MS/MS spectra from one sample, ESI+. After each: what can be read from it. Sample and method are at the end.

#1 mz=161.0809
'97.0649','1.00' (C6H9O+ (loss of CH2O2 + H2O));'69.0702','0.60' (C5H9+ (loss of C2H4O4));'113.9638','0.42';'113.0598','0.30' (C6H9O2+ (loss of CH4O2))
'85.0649','0.28' (C5H9O+ (loss of C2H4O3));'84.9598','0.28';'125.0600','0.21' (C7H9O2+ (loss of 2 H2O));'131.9745','0.15'
'85.0285','0.14' (C4H5O2+ (loss of C3H8O2));'138.0347','0.13';'132.9701','0.12';'114.9678','0.12'
'139.9824','0.11';'143.0704','0.11' (C7H11O3+ (loss of H2O));'115.0755','0.09' (C6H11O2+ (loss of CH2O2));'114.9642','0.09'
'90.9477','0.09';'117.9799','0.09';'72.9374','0.09';'79.0544','0.07' (C6H7+ (loss of CH6O4))
'98.0683','0.07';'83.0493','0.07' (C5H7O+ (loss of C2H6O3));'60.0812','0.06';'81.0701','0.06' (C6H9+ (loss of CH4O4))
'99.0441','0.06' (C5H7O2+ (loss of C2H6O2));'71.0494','0.06' (C4H7O+ (loss of C3H6O3));'102.9702','0.05';'87.0442','0.05' (C4H7O2+ (loss of C3H6O2))
'103.0389','0.05' (C4H7O3+ (loss of C3H6O));'116.9719','0.05';'128.9510','0.05';'67.0546','0.05' (C5H7+ (loss of C2H6O4))
'114.9566','0.05';'70.0735','0.04';'100.0757','0.04';'101.0600','0.04' (C5H9O2+ (loss of C2H4O2))
ID: Ion C7H13O4+, likely [M+H]+ of C7H12O4; structure open. (p = 0.98). Elutes at 0.4 min.

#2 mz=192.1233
'157.0859','1.00' (C8H13O3+ (loss of H2O + NH3));'139.0757','0.75' (C8H11O2+ (loss of 2 H2O + NH3));'170.9732','0.47';'129.0548','0.32' (C6H9O3+ (loss of C2H9NO))
'115.0755','0.26' (C6H11O2+ (loss of C2H7NO2));'188.9248','0.26';'141.9708','0.24';'111.0806','0.24' (C7H11O+ (loss of CH7NO3))
'99.0440','0.23' (C5H7O2+ (loss of C3H11NO2));'142.9784','0.19';'97.0648','0.17' (C6H9O+ (loss of C2H9NO3));'111.0442','0.17' (C6H7O2+ (loss of C2H11NO2))
'175.0965','0.16' (C8H15O4+ (loss of NH3));'170.9140','0.13';'158.0893','0.11';'128.0195','0.10'
'157.0497','0.10';'69.0701','0.10' (C5H9+ (loss of C3H9NO4));'135.0442','0.10';'127.0756','0.08' (C7H11O2+ (loss of CH7NO2))
'59.0496','0.06' (C3H7O+ (loss of C5H11NO3));'101.0599','0.06' (C5H9O2+ (loss of C3H9NO2));'129.0913','0.06' (C7H13O2+ (loss of CH5NO2));'113.0599','0.05' (C6H9O2+ (loss of C2H9NO2))
'83.0854','0.05' (C6H11+ (loss of C2H7NO4));'149.0602','0.05';'124.9678','0.05';'140.0794','0.05'
'71.0494','0.04' (C4H7O+ (loss of C4H11NO3))
ID: Ion C8H18NO4+, likely [M+NH4]+ of C8H14O4; structure open. (p = 0.95). Elutes at 0.5 min.

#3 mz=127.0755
'85.0285','1.00' (C4H5O2+ (loss of C3H6));'81.0700','0.63' (C6H9+ (loss of CH2O2));'127.0756','0.41' (C7H11O2+ precursor);'100.0243','0.26'
'84.9598','0.16';'105.0034','0.16';'79.0544','0.15' (C6H7+ (loss of CH4O2));'81.0336','0.14' (C5H5O+ (loss of C2H6O))
'109.0649','0.11' (C7H9O+ (loss of H2O));'85.0648','0.11' (C5H9O+ (loss of C2H2O));'71.0494','0.10' (C4H7O+ (loss of C3H4O));'57.0339','0.10' (C3H5O+ (loss of C4H6O))
'83.0493','0.08' (C5H7O+ (loss of C2H4O));'86.9927','0.08';'109.0285','0.08';'82.0652','0.08'
'118.0350','0.06';'82.0139','0.05';'67.0546','0.05' (C5H7+ (loss of C2H4O2));'68.9824','0.05'
'110.0089','0.05';'86.0318','0.05'
ID: Ion formula C7H11O2+; adduct and structure open. (p = 1.00). Elutes at 0.6 min.

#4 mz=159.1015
'97.0648','1.00' (C6H9O+ (loss of C2H6O2));'113.9638','0.60';'141.0912','0.40' (C8H13O2+ (loss of H2O));'131.9745','0.18'
'128.9509','0.16';'114.0915','0.16';'55.9349','0.10';'72.9374','0.10'
'81.0700','0.10' (C6H9+ (loss of C2H6O3));'135.9456','0.09';'90.9477','0.08';'98.0682','0.07'
'95.0855','0.06' (C7H11+ (loss of CH2O2 + H2O));'123.0805','0.05' (C8H11O+ (loss of 2 H2O));'141.9588','0.05';'146.9615','0.04'
'142.0945','0.04'
ID: Ion C8H15O3+, likely [M+H]+ of C8H14O3; structure open. (p = 0.95). Elutes at 1.1 min.

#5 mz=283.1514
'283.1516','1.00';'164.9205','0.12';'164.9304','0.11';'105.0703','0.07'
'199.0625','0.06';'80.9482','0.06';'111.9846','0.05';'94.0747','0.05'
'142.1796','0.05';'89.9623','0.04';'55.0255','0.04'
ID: No confident match or formula. Elutes at 1.4 min.

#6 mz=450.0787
'370.1218','1.00' (C19H20N3O3S+ (loss of SO3));'269.0742','0.64' (C15H13N2OS+ (loss of C4H7NO5S));'450.0780','0.30' (C19H20N3O6S2+ precursor);'371.1251','0.24'
'226.0320','0.19';'84.0809','0.18' (C5H10N+);'270.0772','0.14';'199.0604','0.12'
'295.0903','0.10' (C17H15N2OS+ (loss of C2H5NO5S));'237.1011','0.06';'236.0940','0.05';'70.0653','0.05' (C4H8N+)
'221.1235','0.05';'198.1254','0.04';'399.6545','0.04';'96.0535','0.04'
'241.8498','0.04'
ID: Ion C19H20N3O6S2+, likely [M+H]+ of C19H19N3O6S2; structure open. (p = 0.91). Elutes at 2.2 min.

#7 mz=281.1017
'263.0913','1.00' (C14H15O5+ (loss of H2O));'81.0335','0.79' (C5H5O+);'221.0811','0.53' (C12H13O4+ (loss of C2H4O2));'281.1006','0.31' (C14H17O6+ precursor)
'241.0159','0.31';'219.0652','0.22' (C12H11O4+ (loss of C2H6O2));'91.8882','0.19';'99.0441','0.18' (C5H7O2+ (loss of C9H10O4))
'259.0268','0.17';'235.0971','0.16' (C13H15O4+ (loss of CH2O2));'264.0949','0.16';'89.0597','0.15' (C4H9O2+ (loss of C10H8O4))
'223.0955','0.14';'209.0809','0.14' (C11H13O4+ (loss of C3H4O2));'55.0184','0.13' (C3H3O+);'185.0815','0.12' (C9H13O4+ (loss of C5H4O2))
'204.0784','0.12' (C12H12O3+•);'234.0891','0.12' (C13H14O4+•);'191.0706','0.11' (C11H11O3+ (loss of C3H6O3));'192.0784','0.11' (C11H12O3+•)
'197.0810','0.11' (C10H13O4+ (loss of C4H4O2));'207.1020','0.11' (C12H15O3+ (loss of C2H2O3));'180.9938','0.10';'100.0757','0.09'
'220.0739','0.09';'186.9107','0.09';'135.0807','0.09' (C9H11O+ (loss of C5H6O5));'103.1205','0.08'
'251.0905','0.08';'162.8040','0.08';'141.1178','0.07';'58.0800','0.07'
'53.9491','0.06'
ID: Ion formula C14H17O6+; adduct and structure open. (p = 0.93). Elutes at 2.2 min.

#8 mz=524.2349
'185.0811','1.00' (C9H13O4+);'209.0811','0.27' (C11H13O4+);'227.0914','0.16' (C11H15O5+);'186.0846','0.13'
'153.0547','0.12' (C8H9O3+);'281.1020','0.10' (C14H17O6+);'195.1023','0.10' (C11H15O3+);'115.0392','0.08' (C5H7O3+)
'97.0284','0.07' (C5H5O2+);'197.0811','0.06' (C10H13O4+);'167.0705','0.06' (C9H11O3+);'194.0577','0.06'
'251.0915','0.05' (C13H15O5+);'263.0914','0.05' (C14H15O5+);'87.0441','0.04' (C4H7O2+);'170.0573','0.04'
ID: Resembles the [M+NH4]+ spectrum of Kelampayoside A (COc1cc(OC2OC(COC3OCC(O)(CO)C3O)C(O)C(O)C2O)cc(OC)c1OC, m/z 496.2025); the precursor differs by +C2H4. Formula C22H34O13, [M+NH4]+. The link is tentative. Elutes at 2.2 min.

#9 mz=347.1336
'185.0811','1.00' (C9H13O4+ (loss of C6H10O5));'153.0547','0.35' (C8H9O3+ (loss of C7H14O6));'267.1590','0.14';'201.1238','0.12'
'107.0492','0.12' (C7H7O+);'86.0966','0.10';'125.0600','0.09' (C7H9O2+);'85.0285','0.09' (C4H5O2+)
'186.0848','0.09';'72.0810','0.07';'153.0908','0.07' (C9H13O2+ (loss of C6H10O7));'85.0648','0.06' (C5H9O+)
'91.8893','0.06';'344.2979','0.06';'310.7656','0.06';'343.1271','0.06'
'139.8933','0.05';'80.8950','0.05';'63.9368','0.04';'55.9318','0.04'
ID: Ion formula C15H23O9+; adduct and structure open. (p = 1.00). Elutes at 2.3 min.

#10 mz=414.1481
'269.0742','1.00' (C15H13N2OS+ (loss of C6H11NO3));'414.1481','0.42' (C21H24N3O4S+ precursor);'270.0777','0.17';'172.0969','0.13' (C8H14NO3+)
'295.0899','0.13' (C17H15N2OS+ (loss of C4H9NO3));'236.0943','0.07';'237.1024','0.05' (C15H13N2O+ (loss of C6H11NO3S));'226.0320','0.05' (C13H8NOS+ (loss of C8H16N2O3))
ID: Ion C21H24N3O4S+, likely [M+H]+ of C21H23N3O4S; structure open. (p = 0.98). Elutes at 2.3 min.
Ranked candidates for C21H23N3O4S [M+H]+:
O=C(O)COCCN1CCN(C2=Nc3ccc(O)cc3Sc3ccccc32)CC1 (in silico) 0.17
other 0.83

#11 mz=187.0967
'123.0806','1.00' (C8H11O+ (loss of CH2O2 + H2O));'151.0755','0.36' (C9H11O2+ (loss of 2 H2O));'95.0855','0.32' (C7H11+ (loss of C2H4O4));'81.0700','0.16' (C6H9+ (loss of C3H6O4))
'169.0860','0.15' (C9H13O3+ (loss of H2O));'105.0700','0.11' (C8H9+ (loss of CH6O4));'141.0913','0.10' (C8H13O2+ (loss of CH2O2));'124.0840','0.09'
'79.0544','0.08' (C6H7+ (loss of C3H8O4));'187.0969','0.07' (C9H15O4+ precursor);'163.9402','0.04'
ID: Level 3: related to the [M+H]+ ion of Azelaic acid, O=C(O)CCCCCCCC(=O)O, with -H2 (-2.0157 Da). Formula C9H14O4, [M+H]+. The scaffold is a hypothesis. Elutes at 2.3 min.

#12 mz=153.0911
'95.0491','1.00' (C6H7O+ (loss of C3H6O));'113.9638','0.51';'72.9374','0.19';'131.9745','0.15'
'130.0171','0.13';'96.0525','0.09';'102.0219','0.07';'111.0805','0.07' (C7H11O+ (loss of C2H2O))
'93.0698','0.07' (C7H9+ (loss of C2H4O2));'107.0856','0.06' (C8H11+ (loss of CH2O2));'90.9477','0.05';'149.9617','0.05'
ID: Ion C9H13O2+, likely [M+H]+ of C9H12O2; structure open. (p = 0.91). Elutes at 2.3 min.

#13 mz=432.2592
'207.1381','1.00' (C13H19O2+);'149.0961','0.25' (C10H13O+);'95.0855','0.25' (C7H11+);'189.1277','0.17' (C13H17O+)
'208.1415','0.14';'123.0807','0.12' (C8H11O+);'135.1171','0.11' (C10H15+);'161.1324','0.11' (C12H17+)
'163.1117','0.11' (C11H15O+);'119.0857','0.08' (C9H11+);'85.0648','0.06' (C5H9O+);'121.1014','0.06' (C9H13+)
'150.0998','0.06';'165.1267','0.05' (C11H17O+);'113.0601','0.05' (C6H9O2+);'171.1168','0.05' (C13H15+)
'386.6968','0.05';'157.9732','0.05';'395.7135','0.04';'243.0502','0.04'
'209.1534','0.04' (C13H21O2+)
ID: Ion C21H38NO8+, likely [M+NH4]+ of C21H34O8; structure open. (p = 0.91). Elutes at 2.4 min.

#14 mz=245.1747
'123.0806','1.00' (C8H11O+ (loss of C5H14O3));'209.1538','0.95' (C13H21O2+ (loss of 2 H2O));'124.0873','0.92';'151.1118','0.76' (C10H15O+ (loss of C3H10O3))
'109.1013','0.56' (C8H13+ (loss of C5H12O4));'127.1119','0.51' (C8H15O+ (loss of C5H10O3));'99.0440','0.43' (C5H7O2+ (loss of C8H18O2));'71.0494','0.38' (C4H7O+ (loss of C9H18O3))
'133.1015','0.38' (C10H13+ (loss of C3H12O4));'125.0963','0.35' (C8H13O+ (loss of C5H12O3));'99.0805','0.34' (C6H11O+ (loss of C7H14O3));'191.1433','0.28' (C13H19O+ (loss of 3 H2O))
'173.1326','0.26' (C13H17+ (loss of H8O4));'107.0856','0.25' (C8H11+ (loss of C5H14O4));'127.0756','0.23' (C7H11O2+ (loss of C6H14O2));'119.0859','0.23' (C9H11+ (loss of C4H14O4))
'169.0860','0.20';'109.0650','0.19' (C7H9O+ (loss of C6H16O3));'121.1013','0.19' (C9H13+ (loss of C4H12O4));'211.1329','0.19' (C12H19O3+ (loss of CH6O))
'85.0649','0.18' (C5H9O+ (loss of C8H16O3));'163.1483','0.18' (C12H19+ (loss of CH6O4));'135.0807','0.18';'93.0698','0.17' (C7H9+ (loss of C6H16O4))
'147.1171','0.16' (C11H15+ (loss of C2H10O4));'81.0700','0.15' (C6H9+ (loss of C7H16O4));'193.1228','0.15' (C12H17O2+ (loss of CH8O2));'223.0281','0.14'
'149.1327','0.14' (C11H17+ (loss of C2H8O4));'111.0806','0.13' (C7H11O+ (loss of C6H14O3));'144.9984','0.13';'87.0441','0.13' (C4H7O2+ (loss of C9H18O2))
'95.0855','0.13' (C7H11+ (loss of C6H14O4));'131.0857','0.13' (C10H11+ (loss of C3H14O4));'149.0962','0.13' (C10H13O+ (loss of C3H12O3));'211.0969','0.12'
ID: Ion C13H25O4+, likely [M+H]+ of C13H24O4; structure open. (p = 0.92). Elutes at 2.7 min.

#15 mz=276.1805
'99.0441','1.00' (C5H7O2+ (loss of C8H19NO3));'125.0963','0.89' (C8H13O+ (loss of C5H13NO4));'241.1434','0.35' (C13H21O4+ (loss of H2O + NH3));'107.0856','0.34' (C8H11+ (loss of C5H15NO5))
'143.1069','0.30' (C8H15O2+ (loss of C5H11NO3));'181.0862','0.14' (C10H13O3+ (loss of C3H13NO2));'71.0493','0.09' (C4H7O+);'126.0996','0.07'
'141.0549','0.05' (C7H9O3+ (loss of C6H17NO2));'242.1470','0.05';'199.0968','0.05' (C10H15O4+ (loss of C3H11NO));'100.0474','0.05'
'197.1178','0.05' (C11H17O3+ (loss of C2H9NO2));'97.0649','0.05' (C6H9O+ (loss of C7H17NO4));'155.1068','0.04' (C9H15O2+ (loss of C4H11NO3))
ID: Ion C13H26NO5+, likely [M+NH4]+ of C13H22O5; structure open. (p = 0.98). Elutes at 2.7 min.

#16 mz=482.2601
'153.1275','1.00' (C10H17O+);'135.1170','0.20' (C10H15+);'115.0391','0.19' (C5H7O3+);'133.0497','0.15' (C5H9O4+)
'97.0284','0.11' (C5H5O2+);'69.0339','0.09' (C4H5O+);'87.0441','0.08' (C4H7O2+);'154.1308','0.08'
'71.0494','0.07' (C4H7O+);'93.0699','0.07' (C7H9+);'85.0286','0.06' (C4H5O2+);'181.0498','0.06' (C9H9O4+)
'107.0857','0.06' (C8H11+)
ID: Ion C21H40NO11+, likely [M+NH4]+ of C21H36O11; structure open. (p = 0.97). Elutes at 2.9 min.
Ranked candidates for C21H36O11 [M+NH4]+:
C=CC1(C)CCC(C(C)(C)OC2OC(COC3OCC(O)(CO)C3O)C(O)C(O)C2O)O1 0.13
CC1(C)C2CCC(O)(COC3OC(COC4OCC(O)(CO)C4O)C(O)C(O)C3O)C1C2 0.04
CC1(C)OC2(C)CCC1CC2OC1OC(COC2OCC(O)(CO)C2O)C(O)C(O)C1O 0.04
Linalool oxide D 3-[apiosyl-(1->6)-glucoside], C=CC1(C)CCC(OC2OC(COC3OCC(O)(CO)C3O)C(O)C(O)C2O)C(C)(C)O1 0.04
other 0.75

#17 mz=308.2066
'109.0649','1.00' (C7H9O+ (loss of C7H21NO5));'99.0441','0.92' (C5H7O2+);'164.0704','0.81' (C9H10NO2+ (loss of C5H20O4));'59.0495','0.71' (C3H7O+)
'125.0963','0.67' (C8H13O+ (loss of C6H17NO5));'95.0856','0.58' (C7H11+);'123.0808','0.51' (C8H11O+ (loss of C6H19NO5));'223.1329','0.47' (C13H19O3+ (loss of CH11NO3))
'123.0444','0.45' (C7H7O2+ (loss of C7H23NO4));'81.0700','0.41' (C6H9+);'165.0741','0.41';'205.1226','0.41' (C13H17O2+ (loss of CH13NO4))
'291.1957','0.41';'163.1116','0.40' (C11H15O+ (loss of C3H15NO5));'99.0805','0.38' (C6H11O+);'97.0648','0.38' (C6H9O+)
'121.1013','0.37' (C9H13+ (loss of C5H17NO6));'107.0854','0.36' (C8H11+);'93.0699','0.36' (C7H9+);'125.0599','0.35' (C7H9O2+ (loss of C7H21NO4))
'273.1848','0.35';'137.0965','0.33' (C9H13O+ (loss of C5H17NO5));'85.0649','0.33' (C5H9O+);'291.1561','0.33'
'83.0494','0.32' (C5H7O+);'139.0506','0.32';'175.1119','0.31' (C12H15O+ (loss of C2H15NO5));'153.0910','0.29' (C9H13O2+ (loss of C5H17NO4))
'100.0756','0.29';'95.0492','0.28' (C6H7O+);'141.0914','0.28' (C8H13O2+ (loss of C6H17NO4));'152.0707','0.28' (C8H10NO2+ (loss of C6H20O4))
'167.1068','0.26' (C10H15O2+ (loss of C4H15NO4));'119.0857','0.25' (C9H11+ (loss of C5H19NO6));'139.0757','0.25' (C8H11O2+ (loss of C6H19NO4));'105.0698','0.25' (C8H9+)
ID: Ion formula C14H30NO6+; adduct and structure open. (p = 0.95). Elutes at 2.9 min.

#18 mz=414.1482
'221.1073','1.00' (C15H13N2+ (loss of C6H11NO4S));'414.1482','0.27' (C21H24N3O4S+ precursor);'366.1813','0.22' (C21H24N3O3+ (loss of OS));'222.1109','0.16'
'269.0741','0.11' (C15H13N2OS+ (loss of C6H11NO3));'172.0970','0.08' (C8H14NO3+);'247.1223','0.08' (C17H15N2+ (loss of C4H9NO4S));'367.1845','0.05'
ID: Ion C21H24N3O4S+, likely [M+H]+ of C21H23N3O4S; structure open. Likely class: Benzothiazepines. (p = 0.95). Elutes at 2.9 min.
Ranked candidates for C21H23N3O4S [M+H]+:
O=C(O)COCCN1CCN(C2=Nc3ccccc3S(=O)c3ccccc32)CC1 (in silico) 0.20
other 0.80

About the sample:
Sample origin: Homo sapiens
Acquired on: Q Exactive
Clinical group: schizophrenia
Material: stool
Method: positive mode, Q Exactive
Study: Schizophrenia and aging study
MassIVE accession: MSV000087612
